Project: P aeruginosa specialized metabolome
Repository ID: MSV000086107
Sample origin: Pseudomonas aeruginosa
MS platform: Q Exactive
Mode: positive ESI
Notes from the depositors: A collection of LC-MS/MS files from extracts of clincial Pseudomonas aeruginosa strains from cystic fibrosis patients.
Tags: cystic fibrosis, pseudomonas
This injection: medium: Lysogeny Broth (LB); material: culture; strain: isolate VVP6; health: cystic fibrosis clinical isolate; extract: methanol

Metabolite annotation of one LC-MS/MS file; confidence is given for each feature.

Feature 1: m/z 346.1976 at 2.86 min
mass_to_charge=346.1963 | ab=10 | label=C15H28N3O6+ precursor; mass_to_charge=328.1863 | ab=11 | label=C15H26N3O5+; mass_to_charge=229.1182 | ab=20 | label=C10H17N2O4+; mass_to_charge=211.1078 | ab=9 | label=C10H15N2O3+; mass_to_charge=201.1235 | ab=25 | label=C9H17N2O3+; mass_to_charge=183.1128 | ab=32 | label=C9H15N2O2+; mass_to_charge=156.1019 | ab=7 | label=C8H14NO2+; mass_to_charge=138.0912 | ab=8 | label=C8H12NO+; mass_to_charge=118.0863 | ab=54 | label=C5H12NO2+; mass_to_charge=102.0550 | ab=15 | label=C4H8NO2+; mass_to_charge=86.0964 | ab=13 | label=C5H12N+; mass_to_charge=84.0444 | ab=18 | label=C4H6NO+; mass_to_charge=72.0808 | ab=100 | label=C4H10N+; mass_to_charge=70.0652 | ab=8 | label=C4H8N+
Identity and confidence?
Likely formula C15H27N3O6 ([M+H]+, ion C15H28N3O6+). Likely class: Polypeptides.
Structure candidates for C15H27N3O6 [M+H]+, most likely first: Glu-Val-Val, CC(C)C(NC(=O)C(NC(=O)C(N)CCC(=O)O)C(C)C)C(=O)O (56%); other (44%)

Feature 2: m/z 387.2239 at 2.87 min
mass_to_charge=387.2245 | ab=4 | label=C17H31N4O6+ precursor; mass_to_charge=187.1077 | ab=100 | label=C8H15N2O3+; mass_to_charge=173.1285 | ab=16 | label=C8H17N2O2+; mass_to_charge=101.0710 | ab=5 | label=C4H9N2O+; mass_to_charge=74.0601 | ab=4 | label=C3H8NO+; mass_to_charge=72.0808 | ab=8 | label=C4H10N+; mass_to_charge=70.0652 | ab=77 | label=C4H8N+
Which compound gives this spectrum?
Likely formula C17H30N4O6 ([M+H]+, ion C17H31N4O6+).
Structure candidates for C17H30N4O6 [M+H]+, most likely first: CC(NC(=O)C1CCCN1C(=O)C(NC(=O)C(N)C(C)O)C(C)C)C(=O)O (in silico) (21%); other (79%)

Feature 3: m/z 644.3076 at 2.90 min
mass_to_charge=644.3067 | ab=100 | label=C27H46N7O9S+ precursor; mass_to_charge=330.1114 | ab=17; mass_to_charge=266.1132 | ab=6 | label=C12H16N3O4+; mass_to_charge=244.1655 | ab=24 | label=C11H22N3O3+; mass_to_charge=226.1549 | ab=9 | label=C11H20N3O2+; mass_to_charge=201.1232 | ab=8 | label=C9H17N2O3+; mass_to_charge=147.1129 | ab=12 | label=C6H15N2O2+; mass_to_charge=130.0863 | ab=8 | label=C6H12NO2+; mass_to_charge=129.1022 | ab=14 | label=C6H13N2O+; mass_to_charge=86.0964 | ab=7 | label=C5H12N+; mass_to_charge=84.0808 | ab=20 | label=C5H10N+; mass_to_charge=84.0444 | ab=7 | label=C4H6NO+; mass_to_charge=70.0652 | ab=39 | label=C4H8N+; mass_to_charge=56.0498 | ab=34 | label=C3H6N+
Best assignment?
Likely formula C27H45N7O9S ([M+H]+, ion C27H46N7O9S+). Likely class: Polypeptides.

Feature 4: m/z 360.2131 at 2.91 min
mass_to_charge=360.2133 | ab=16 | label=C16H30N3O6+ precursor; mass_to_charge=247.1285 | ab=6 | label=C10H19N2O5+; mass_to_charge=213.1598 | ab=53 | label=C11H21N2O2+; mass_to_charge=185.1649 | ab=31 | label=C10H21N2O+; mass_to_charge=148.0605 | ab=14 | label=C5H10NO4+; mass_to_charge=86.0964 | ab=100 | label=C5H12N+; mass_to_charge=84.0808 | ab=5 | label=C5H10N+; mass_to_charge=72.0808 | ab=48 | label=C4H10N+; mass_to_charge=69.0700 | ab=5 | label=C5H9+
Annotation?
Likely formula C16H29N3O6 ([M+H]+, ion C16H30N3O6+). Likely class: Polypeptides.
Structure candidates for C16H29N3O6 [M+H]+, most likely first: Ile-Val-Glu, CCC(C)C(N)C(=O)NC(C(=O)NC(CCC(=O)O)C(=O)O)C(C)C (48%); Leu-Val-Glu, CC(C)CC(N)C(=O)NC(C(=O)NC(CCC(=O)O)C(=O)O)C(C)C (6%); Val-Ile-Glu, CCC(C)C(NC(=O)C(N)C(C)C)C(=O)NC(CCC(=O)O)C(=O)O (4%); other (42%)

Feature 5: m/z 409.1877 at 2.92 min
mass_to_charge=205.0972 | ab=96 | label=C11H13N2O2+; mass_to_charge=188.0707 | ab=100 | label=C11H10NO2+; mass_to_charge=159.0920 | ab=7 | label=C10H11N2+; mass_to_charge=146.0602 | ab=65 | label=C9H8NO+; mass_to_charge=144.0808 | ab=12 | label=C10H10N+; mass_to_charge=132.0812 | ab=4 | label=C9H10N+; mass_to_charge=118.0651 | ab=10 | label=C8H8N+; mass_to_charge=110.0713 | ab=4 | label=C5H8N3+; mass_to_charge=86.0965 | ab=4 | label=C5H12N+; mass_to_charge=84.0808 | ab=8 | label=C5H10N+; mass_to_charge=70.0652 | ab=10 | label=C4H8N+
What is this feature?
Ion formula C22H25N4O4+; adduct and structure open. Likely class: Indoles and derivatives.
